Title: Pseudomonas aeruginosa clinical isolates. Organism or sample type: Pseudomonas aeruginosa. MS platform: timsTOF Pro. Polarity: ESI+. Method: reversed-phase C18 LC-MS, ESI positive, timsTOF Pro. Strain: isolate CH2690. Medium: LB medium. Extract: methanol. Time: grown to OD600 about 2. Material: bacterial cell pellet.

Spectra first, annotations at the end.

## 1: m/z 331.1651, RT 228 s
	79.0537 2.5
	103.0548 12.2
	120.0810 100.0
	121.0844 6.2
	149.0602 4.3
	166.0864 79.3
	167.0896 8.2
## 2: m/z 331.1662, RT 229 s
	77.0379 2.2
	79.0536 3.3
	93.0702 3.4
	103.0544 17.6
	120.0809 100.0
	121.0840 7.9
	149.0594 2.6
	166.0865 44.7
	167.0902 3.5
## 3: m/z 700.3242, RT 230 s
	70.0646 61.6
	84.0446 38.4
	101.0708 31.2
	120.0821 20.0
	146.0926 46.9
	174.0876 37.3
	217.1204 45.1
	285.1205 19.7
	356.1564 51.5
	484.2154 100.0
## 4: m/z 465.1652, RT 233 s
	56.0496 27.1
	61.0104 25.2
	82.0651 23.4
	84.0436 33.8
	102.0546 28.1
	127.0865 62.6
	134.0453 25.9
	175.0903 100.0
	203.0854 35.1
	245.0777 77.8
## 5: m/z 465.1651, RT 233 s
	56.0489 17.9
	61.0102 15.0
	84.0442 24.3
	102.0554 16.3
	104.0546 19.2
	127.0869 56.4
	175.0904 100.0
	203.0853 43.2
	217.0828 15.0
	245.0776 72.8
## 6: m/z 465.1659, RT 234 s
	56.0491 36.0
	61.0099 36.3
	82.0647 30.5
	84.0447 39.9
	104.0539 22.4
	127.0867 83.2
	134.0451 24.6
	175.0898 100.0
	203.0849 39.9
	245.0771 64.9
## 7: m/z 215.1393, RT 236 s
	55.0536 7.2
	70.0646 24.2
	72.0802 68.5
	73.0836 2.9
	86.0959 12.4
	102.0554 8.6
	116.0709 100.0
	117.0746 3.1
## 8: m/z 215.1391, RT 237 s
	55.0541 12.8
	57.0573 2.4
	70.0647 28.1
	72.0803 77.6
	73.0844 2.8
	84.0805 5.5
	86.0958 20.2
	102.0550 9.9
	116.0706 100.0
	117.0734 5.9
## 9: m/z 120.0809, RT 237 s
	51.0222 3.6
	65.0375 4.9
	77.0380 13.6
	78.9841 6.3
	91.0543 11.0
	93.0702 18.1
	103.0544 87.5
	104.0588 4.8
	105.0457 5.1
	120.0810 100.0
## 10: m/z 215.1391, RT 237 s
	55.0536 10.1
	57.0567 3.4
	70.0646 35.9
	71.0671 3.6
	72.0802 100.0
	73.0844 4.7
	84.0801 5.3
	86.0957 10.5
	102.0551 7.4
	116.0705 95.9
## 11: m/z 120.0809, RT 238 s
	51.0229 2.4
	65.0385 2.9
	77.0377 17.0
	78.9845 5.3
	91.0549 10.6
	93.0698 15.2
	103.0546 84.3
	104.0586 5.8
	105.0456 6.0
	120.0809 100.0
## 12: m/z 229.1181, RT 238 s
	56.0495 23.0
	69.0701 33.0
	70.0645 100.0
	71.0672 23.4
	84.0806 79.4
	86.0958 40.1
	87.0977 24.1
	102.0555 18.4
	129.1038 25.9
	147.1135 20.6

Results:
1 (331.1651): The ion is C18H23N2O4+.
Peaks:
  103.0548: C8H7+
  120.0810: C8H10N+
  149.0602: C9H9O2+
  166.0864: C9H12NO2+
2 (331.1662): The ion is C18H23N2O4+. Class: Carboxylic acids and derivatives.
Peaks:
  103.0544: C8H7+
  120.0809: C8H10N+
  166.0865: C9H12NO2+
Structure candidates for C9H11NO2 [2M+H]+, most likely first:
  Phenylalanine, NC(Cc1ccccc1)C(=O)O: 0.30
  none of these: 0.70
3 (700.3242): C37H43FN7O6+ fits the precursor and fragments; [M+H]+ of C37H42FN7O6. Structure not assigned.
Peaks:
  70.0646: C4H8N+
  84.0446: C4H6NO+
  101.0708: C4H9N2O+
  120.0821: C5H11FNO+
  146.0926: C5H12N3O2+
  174.0876: C6H12N3O3+
4 (465.1652): Likely formula C17H28N4O9S ([M+H]+, ion C17H29N4O9S+). Class: Polypeptides.
Peaks:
  56.0496: C3H6N+
  61.0104: C2H5S+
  82.0651: C5H8N+
  84.0436: C4H6NO+
  102.0546: C4H8NO2+
  127.0865: C6H11N2O+
  134.0453: C4H8NO4+
  175.0903: C7H15N2OS+
  245.0777: C9H13N2O6+
Structure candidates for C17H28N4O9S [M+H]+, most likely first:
  CSCCC(NC(=O)C(C)N)C(=O)NC(CCC(=O)O)C(=O)NC(CC(=O)O)C(=O)O (in silico): 0.17
  none of these: 0.83
5 (465.1651): Likely formula C17H28N4O9S ([M+H]+, ion C17H29N4O9S+).
Peaks:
  56.0489: C3H6N+
  61.0102: C2H5S+
  84.0442: C4H6NO+
  102.0554: C4H8NO2+
  127.0869: C6H11N2O+
  175.0904: C7H15N2OS+
  217.0828: C8H13N2O5+
  245.0776: C9H13N2O6+
Structure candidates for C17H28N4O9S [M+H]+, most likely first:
  CSCCC(NC(=O)C(C)N)C(=O)NC(CCC(=O)O)C(=O)NC(CC(=O)O)C(=O)O (in silico): 0.17
  none of these: 0.83
6 (465.1659): Likely formula C17H28N4O9S ([M+H]+, ion C17H29N4O9S+). Class: Polypeptides.
Peaks:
  56.0491: C3H6N+
  61.0099: C2H5S+
  82.0647: C5H8N+
  84.0447: C4H6NO+
  104.0539: C4H10NS+
  127.0867: C6H11N2O+
  134.0451: C4H8NO4+
  175.0898: C7H15N2OS+
  245.0771: C9H13N2O6+
Structure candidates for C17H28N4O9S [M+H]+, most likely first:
  CSCCC(NC(=O)C(C)N)C(=O)NC(CCC(=O)O)C(=O)NC(CC(=O)O)C(=O)O (in silico): 0.17
  none of these: 0.83
7 (215.1393): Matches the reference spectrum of Valylproline. Formula C10H18N2O3, ion [M+H]+, structure CC(C)C(N)C(=O)N1CCCC1C(=O)O.
Peaks:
  55.0536: C4H7+
  70.0646: C4H8N+ pyrrolinium (proline/pyrrolidine immonium)
  72.0802: C4H10N+ valine immonium
  86.0959: C5H12N+
  116.0709: C5H10NO2+
8 (215.1391): Neutral formula C10H18N2O3 ([M+H]+); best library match Valylproline, SMILES CC(C)C(N)C(=O)N1CCCC1C(=O)O.
Peaks:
  55.0541: C4H7+
  70.0647: C4H8N+ pyrrolinium (proline/pyrrolidine immonium)
  72.0803: C4H10N+ valine immonium
  84.0805: C5H10N+
  86.0958: C5H12N+
  116.0706: C5H10NO2+
9 (120.0809): The ion is C8H10N+.
Peaks:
  51.0222: C4H3+
  77.0380: C6H5+
  91.0543: C7H7+
  93.0702: C7H9+
  103.0544: C8H7+
  120.0810: C8H10N+ precursor
10 (215.1391): C10H18N2O3, seen as [M+H]+. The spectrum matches Valylproline, CC(C)C(N)C(=O)N1CCCC1C(=O)O (MSI level 2).
Peaks:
  55.0536: C4H7+
  70.0646: C4H8N+ pyrrolinium (proline/pyrrolidine immonium)
  72.0802: C4H10N+ valine immonium
  84.0801: C5H10N+
  86.0957: C5H12N+
  116.0705: C5H10NO2+
11 (120.0809): The ion is C8H10N+.
Peaks:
  77.0377: C6H5+
  91.0549: C7H7+
  93.0698: C7H9+
  103.0546: C8H7+
  120.0809: C8H10N+ precursor
12 (229.1181): The ion is C10H17N2O4+.
Peaks:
  56.0495: C3H6N+
  69.0701: C5H9+
  70.0645: C4H8N+
  84.0806: C5H10N+
  86.0958: C5H12N+
  102.0555: C4H8NO2+
  147.1135: C6H15N2O2+
